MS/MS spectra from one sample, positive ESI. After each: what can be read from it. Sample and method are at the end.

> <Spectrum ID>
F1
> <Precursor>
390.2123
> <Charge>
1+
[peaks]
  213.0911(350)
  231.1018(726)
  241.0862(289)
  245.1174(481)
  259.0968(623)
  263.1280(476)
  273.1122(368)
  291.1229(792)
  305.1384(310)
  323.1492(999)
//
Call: Likely formula C18H28O8 ([M+NH4]+, ion C18H32NO8+). Elutes at 446 s.
Fragment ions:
- 323.1492 C17H23O6+ (loss of CH9NO2)
- 305.1384 C17H21O5+ (loss of CH11NO3)
- 291.1229 C16H19O5+ (loss of C2H13NO3)
- 273.1122 C16H17O4+
- 263.1280 C15H19O4+
- 259.0968 C15H15O4+
- 245.1174 C15H17O3+
- 213.0911 C14H13O2+

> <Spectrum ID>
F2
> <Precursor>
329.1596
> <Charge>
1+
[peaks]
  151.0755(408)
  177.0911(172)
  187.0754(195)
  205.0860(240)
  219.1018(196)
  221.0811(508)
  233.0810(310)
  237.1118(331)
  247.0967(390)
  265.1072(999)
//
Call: Likely formula C16H24O7 ([M+H]+, ion C16H25O7+). Elutes at 452 s.
Fragment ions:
- 265.1072 C14H17O5+ (loss of C2H8O2)
- 247.0967 C14H15O4+ (loss of C2H10O3)
- 237.1118 C13H17O4+ (loss of C3H8O3)
- 233.0810 C13H13O4+ (loss of C3H12O3)
- 219.1018 C13H15O3+
- 177.0911 C11H13O2+
- 151.0755 C9H11O2+

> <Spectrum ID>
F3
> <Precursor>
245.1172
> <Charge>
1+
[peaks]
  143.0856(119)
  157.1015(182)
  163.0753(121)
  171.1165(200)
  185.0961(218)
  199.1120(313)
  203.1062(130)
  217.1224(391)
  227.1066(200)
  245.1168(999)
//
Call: The ion is C15H17O3+. Elutes at 462 s.
Fragment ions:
- 245.1168 C15H17O3+ (precursor)
- 227.1066 C15H15O2+ (loss of H2O)
- 217.1224 C14H17O2+ (loss of CO)
- 203.1062 C13H15O2+ (loss of C2H2O)
- 199.1120 C14H15O+ (loss of CH2O2)
- 185.0961 C13H13O+ (loss of C2H4O2)
- 171.1165 C13H15+ (loss of C2H2O3)
- 163.0753 C10H11O2+ (loss of C5H6O)
- 157.1015 C12H13+ (loss of C3H4O3)
- 143.0856 C11H11+

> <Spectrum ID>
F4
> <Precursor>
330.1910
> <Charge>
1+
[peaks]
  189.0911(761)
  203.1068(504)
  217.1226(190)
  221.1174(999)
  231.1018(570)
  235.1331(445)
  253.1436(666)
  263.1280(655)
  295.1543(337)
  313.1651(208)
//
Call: Likely formula C16H24O6 ([M+NH4]+, ion C16H28NO6+). Elutes at 457 s.
Fragment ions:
- 313.1651 C16H25O6+ (loss of NH3)
- 295.1543 C16H23O5+ (loss of H2O + NH3)
- 263.1280 C15H19O4+ (loss of CH9NO2)
- 253.1436 C14H21O4+ (loss of C2H7NO2)
- 235.1331 C14H19O3+ (loss of C2H9NO3)
- 231.1018 C14H15O3+ (loss of C2H13NO3)
- 221.1174 C13H17O3+
- 217.1226 C14H17O2+
- 203.1068 C13H15O2+

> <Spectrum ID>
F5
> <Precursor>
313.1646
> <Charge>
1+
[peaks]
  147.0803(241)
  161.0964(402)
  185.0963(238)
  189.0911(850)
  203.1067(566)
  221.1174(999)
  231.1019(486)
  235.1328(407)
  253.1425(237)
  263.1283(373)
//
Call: The ion is C16H25O6+. May be an in-source fragment of F4. Elutes at 459 s.
Fragment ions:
- 263.1283 C15H19O4+ (loss of CH6O2)
- 235.1328 C14H19O3+ (loss of C2H6O3)
- 231.1019 C14H15O3+ (loss of C2H10O3)
- 221.1174 C13H17O3+ (loss of C3H8O3)
- 203.1067 C13H15O2+
- 185.0963 C13H13O+
- 161.0964 C11H13O+
- 147.0803 C10H11O+

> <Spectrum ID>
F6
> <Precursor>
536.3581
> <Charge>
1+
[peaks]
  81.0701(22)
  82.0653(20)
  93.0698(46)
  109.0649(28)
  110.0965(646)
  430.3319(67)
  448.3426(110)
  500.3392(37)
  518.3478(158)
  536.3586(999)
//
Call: The ion is C30H50NO7+. Elutes at 449 s.
Fragment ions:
- 536.3586 C30H50NO7+ (precursor)
- 518.3478 C30H48NO6+ (loss of H2O)
- 448.3426 C27H46NO4+ (loss of C3H4O3)
- 430.3319 C27H44NO3+
- 110.0965 C7H12N+
- 109.0649 C7H9O+
- 93.0698 C7H9+

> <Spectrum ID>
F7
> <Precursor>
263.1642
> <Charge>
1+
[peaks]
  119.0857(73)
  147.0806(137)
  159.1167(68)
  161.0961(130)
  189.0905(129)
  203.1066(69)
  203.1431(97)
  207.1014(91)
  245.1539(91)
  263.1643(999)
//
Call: The ion is C16H23O3+. Elutes at 456 s.
Fragment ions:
- 263.1643 C16H23O3+ (precursor)
- 245.1539 C16H21O2+ (loss of H2O)
- 207.1014 C12H15O3+ (loss of C4H8)
- 203.1431 C14H19O+ (loss of C2H4O2)
- 203.1066 C13H15O2+ (loss of C3H8O)
- 189.0905 C12H13O2+ (loss of C4H10O)
- 161.0961 C11H13O+
- 159.1167 C12H15+
- 147.0806 C10H11O+
- 119.0857 C9H11+

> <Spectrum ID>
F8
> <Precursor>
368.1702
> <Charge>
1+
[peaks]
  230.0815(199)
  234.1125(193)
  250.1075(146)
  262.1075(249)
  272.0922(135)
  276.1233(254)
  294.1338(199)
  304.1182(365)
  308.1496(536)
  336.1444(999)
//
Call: Ion formula probably C18H26NO7+. Elutes at 451 s.
Fragment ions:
- 336.1444 C17H22NO6+ (loss of CH4O)
- 308.1496 C16H22NO5+ (loss of C2H4O2)
- 304.1182 C16H18NO5+ (loss of C2H8O2)
- 294.1338 C15H20NO5+ (loss of C3H6O2)
- 276.1233 C15H18NO4+ (loss of C3H8O3)
- 272.0922 C15H14NO4+ (loss of C3H12O3)
- 262.1075 C14H16NO4+
- 250.1075 C13H16NO4+
- 234.1125 C13H16NO3+

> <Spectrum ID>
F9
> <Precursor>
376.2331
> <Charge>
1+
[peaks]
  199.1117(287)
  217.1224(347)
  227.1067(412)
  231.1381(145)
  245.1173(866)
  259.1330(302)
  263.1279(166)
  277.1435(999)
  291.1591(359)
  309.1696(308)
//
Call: Likely formula C18H30O7 ([M+NH4]+, ion C18H34NO7+). Elutes at 460 s.
Fragment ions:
- 309.1696 C17H25O5+ (loss of CH9NO2)
- 291.1591 C17H23O4+ (loss of CH11NO3)
- 277.1435 C16H21O4+ (loss of C2H13NO3)
- 263.1279 C15H19O4+
- 259.1330 C16H19O3+
- 245.1173 C15H17O3+
- 231.1381 C15H19O2+
- 199.1117 C14H15O+

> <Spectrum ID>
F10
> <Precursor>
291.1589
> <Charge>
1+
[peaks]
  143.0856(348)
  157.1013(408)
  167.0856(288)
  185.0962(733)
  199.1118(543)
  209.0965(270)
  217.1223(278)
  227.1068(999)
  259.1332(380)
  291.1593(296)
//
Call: The ion is C17H23O4+. Elutes at 461 s.
Fragment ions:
- 291.1593 C17H23O4+ (precursor)
- 259.1332 C16H19O3+ (loss of CH4O)
- 227.1068 C15H15O2+ (loss of C2H8O2)
- 217.1223 C14H17O2+ (loss of C3H6O2)
- 209.0965 C15H13O+ (loss of C2H10O3)
- 199.1118 C14H15O+ (loss of C3H8O3)
- 185.0962 C13H13O+
- 157.1013 C12H13+
- 143.0856 C11H11+

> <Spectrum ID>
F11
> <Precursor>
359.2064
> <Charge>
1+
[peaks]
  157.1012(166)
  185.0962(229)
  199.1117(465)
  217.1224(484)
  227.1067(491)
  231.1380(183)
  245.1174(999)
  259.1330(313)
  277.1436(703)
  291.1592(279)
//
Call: Likely formula C18H30O7 ([M+H]+, ion C18H31O7+). Elutes at 460 s.
Fragment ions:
- 291.1592 C17H23O4+ (loss of CH8O3)
- 277.1436 C16H21O4+ (loss of C2H10O3)
- 259.1330 C16H19O3+
- 245.1174 C15H17O3+
- 231.1380 C15H19O2+
- 227.1067 C15H15O2+
- 185.0962 C13H13O+
- 157.1012 C12H13+

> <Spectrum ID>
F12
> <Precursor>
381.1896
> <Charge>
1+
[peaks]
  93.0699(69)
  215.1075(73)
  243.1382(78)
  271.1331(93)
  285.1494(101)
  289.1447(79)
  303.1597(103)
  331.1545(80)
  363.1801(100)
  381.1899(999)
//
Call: Likely formula C20H28O7 ([M+H]+, ion C20H29O7+). Elutes at 467 s.
Fragment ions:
- 381.1899 C20H29O7+ (precursor)
- 363.1801 C20H27O6+ (loss of H2O)
- 331.1545 C19H23O5+ (loss of CH6O2)
- 303.1597 C18H23O4+ (loss of C2H6O3)
- 285.1494 C18H21O3+ (loss of C2H8O4)
- 271.1331 C17H19O3+
- 243.1382 C16H19O2+
- 215.1075 C14H15O2+
- 93.0699 C7H9+

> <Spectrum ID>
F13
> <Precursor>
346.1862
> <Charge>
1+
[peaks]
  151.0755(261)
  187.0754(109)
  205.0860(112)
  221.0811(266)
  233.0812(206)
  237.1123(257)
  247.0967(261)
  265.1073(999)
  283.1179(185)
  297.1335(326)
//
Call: Likely formula C16H24O7 ([M+NH4]+, ion C16H28NO7+). Elutes at 449 s.
Fragment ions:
- 297.1335 C15H21O6+ (loss of CH7NO)
- 283.1179 C14H19O6+ (loss of C2H9NO)
- 265.1073 C14H17O5+ (loss of C2H11NO2)
- 247.0967 C14H15O4+ (loss of C2H13NO3)
- 237.1123 C13H17O4+
- 233.0812 C13H13O4+
- 187.0754 C12H11O2+
- 151.0755 C9H11O2+

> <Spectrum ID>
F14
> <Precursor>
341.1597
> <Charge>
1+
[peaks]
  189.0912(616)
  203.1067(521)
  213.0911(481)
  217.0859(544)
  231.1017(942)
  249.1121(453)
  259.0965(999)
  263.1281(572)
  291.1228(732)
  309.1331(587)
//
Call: Likely formula C17H24O7 ([M+H]+, ion C17H25O7+). Elutes at 448 s.
Fragment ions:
- 309.1331 C16H21O6+ (loss of CH4O)
- 291.1228 C16H19O5+ (loss of CH6O2)
- 263.1281 C15H19O4+ (loss of C2H6O3)
- 259.0965 C15H15O4+ (loss of C2H10O3)
- 249.1121 C14H17O4+ (loss of C3H8O3)
- 231.1017 C14H15O3+
- 213.0911 C14H13O2+
- 203.1067 C13H15O2+
- 189.0912 C12H13O2+

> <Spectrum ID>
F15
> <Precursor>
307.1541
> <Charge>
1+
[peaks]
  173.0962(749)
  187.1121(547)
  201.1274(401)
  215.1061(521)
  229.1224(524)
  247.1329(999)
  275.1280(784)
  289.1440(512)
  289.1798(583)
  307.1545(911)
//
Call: The ion is C17H23O5+. Elutes at 460 s.
Fragment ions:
- 307.1545 C17H23O5+ (precursor)
- 289.1440 C17H21O4+ (loss of H2O)
- 275.1280 C16H19O4+ (loss of CH4O)
- 247.1329 C15H19O3+ (loss of C2H4O2)
- 229.1224 C15H17O2+ (loss of C2H6O3)
- 215.1061 C14H15O2+ (loss of C3H8O3)
- 201.1274 C14H17O+
- 187.1121 C13H15O+
- 173.0962 C12H13O+

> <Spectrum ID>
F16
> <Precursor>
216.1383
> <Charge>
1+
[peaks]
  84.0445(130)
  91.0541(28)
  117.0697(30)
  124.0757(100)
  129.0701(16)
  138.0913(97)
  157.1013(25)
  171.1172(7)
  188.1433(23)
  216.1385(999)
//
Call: Likely formula C14H17NO ([M+H]+, ion C14H18NO+). Elutes at 465 s.
Fragment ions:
- 216.1385 C14H18NO+ (precursor)
- 188.1433 C13H18N+ (loss of CO)
- 171.1172 C13H15+ (loss of CH3NO)
- 157.1013 C12H13+ (loss of C2H5NO)
- 138.0913 C8H12NO+ (loss of C6H6)
- 129.0701 C10H9+ (loss of C4H9NO)
- 124.0757 C7H10NO+ (loss of C7H8)
- 117.0697 C9H9+ (loss of C5H9NO)
- 91.0541 C7H7+
- 84.0445 C4H6NO+
Chance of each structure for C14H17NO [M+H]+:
- 0.45 5-benzyl-1,2,5,6,7,8-hexahydropyrrolizin-3-one, O=C1CCC2CCC(Cc3ccccc3)N12
- 0.55 none of these

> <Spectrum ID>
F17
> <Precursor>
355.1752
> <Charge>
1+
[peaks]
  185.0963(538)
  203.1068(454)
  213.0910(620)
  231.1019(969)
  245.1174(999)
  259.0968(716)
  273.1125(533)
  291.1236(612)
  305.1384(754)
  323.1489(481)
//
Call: Likely formula C18H26O7 ([M+H]+, ion C18H27O7+). Elutes at 444 s.
Fragment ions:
- 323.1489 C17H23O6+ (loss of CH4O)
- 305.1384 C17H21O5+ (loss of CH6O2)
- 291.1236 C16H19O5+ (loss of C2H8O2)
- 273.1125 C16H17O4+ (loss of C2H10O3)
- 259.0968 C15H15O4+ (loss of C3H12O3)
- 245.1174 C15H17O3+
- 203.1068 C13H15O2+
- 185.0963 C13H13O+

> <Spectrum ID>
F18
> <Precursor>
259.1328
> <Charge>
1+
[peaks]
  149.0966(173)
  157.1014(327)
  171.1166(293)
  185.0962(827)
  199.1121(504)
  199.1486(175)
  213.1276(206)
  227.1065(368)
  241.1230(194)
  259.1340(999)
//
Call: The ion is C16H19O3+. Elutes at 464 s.
Fragment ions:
- 259.1340 C16H19O3+ (precursor)
- 241.1230 C16H17O2+ (loss of H2O)
- 227.1065 C15H15O2+ (loss of CH4O)
- 213.1276 C15H17O+ (loss of CH2O2)
- 199.1121 C14H15O+ (loss of C2H4O2)
- 185.0962 C13H13O+ (loss of C3H6O2)
- 171.1166 C13H15+ (loss of C3H4O3)
- 157.1014 C12H13+
- 149.0966 C10H13O+

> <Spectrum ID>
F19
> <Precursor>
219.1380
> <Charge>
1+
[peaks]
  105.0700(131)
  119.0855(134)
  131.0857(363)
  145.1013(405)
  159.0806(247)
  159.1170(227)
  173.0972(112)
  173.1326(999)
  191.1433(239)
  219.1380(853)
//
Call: The ion is C14H19O2+. Elutes at 444 s.
Fragment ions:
- 219.1380 C14H19O2+ (precursor)
- 191.1433 C13H19O+ (loss of CO)
- 173.1326 C13H17+ (loss of CH2O2)
- 159.1170 C12H15+ (loss of C2H4O2)
- 159.0806 C11H11O+ (loss of C3H8O)
- 145.1013 C11H13+ (loss of C3H6O2)
- 131.0857 C10H11+ (loss of C4H8O2)
- 119.0855 C9H11+
- 105.0700 C8H9+

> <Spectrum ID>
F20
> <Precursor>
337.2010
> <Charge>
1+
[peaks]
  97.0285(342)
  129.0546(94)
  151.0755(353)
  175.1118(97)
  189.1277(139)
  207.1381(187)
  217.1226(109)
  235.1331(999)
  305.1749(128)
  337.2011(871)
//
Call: The ion is C19H29O5+. Elutes at 449 s.
Fragment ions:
- 337.2011 C19H29O5+ (precursor)
- 305.1749 C18H25O4+ (loss of CH4O)
- 235.1331 C14H19O3+
- 217.1226 C14H17O2+
- 207.1381 C13H19O2+
- 189.1277 C13H17O+
- 175.1118 C12H15O+
- 151.0755 C9H11O2+
- 129.0546 C6H9O3+
- 97.0285 C5H5O2+

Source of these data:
Source given for the study: environmental samples
Acquired on: Q Exactive
Extract: solid phase extraction (PPL), methanol
Method: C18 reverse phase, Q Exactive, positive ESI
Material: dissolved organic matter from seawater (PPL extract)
Project: Lab ETNP 2017 and 2018
Keywords: DOM, marine metabolomes
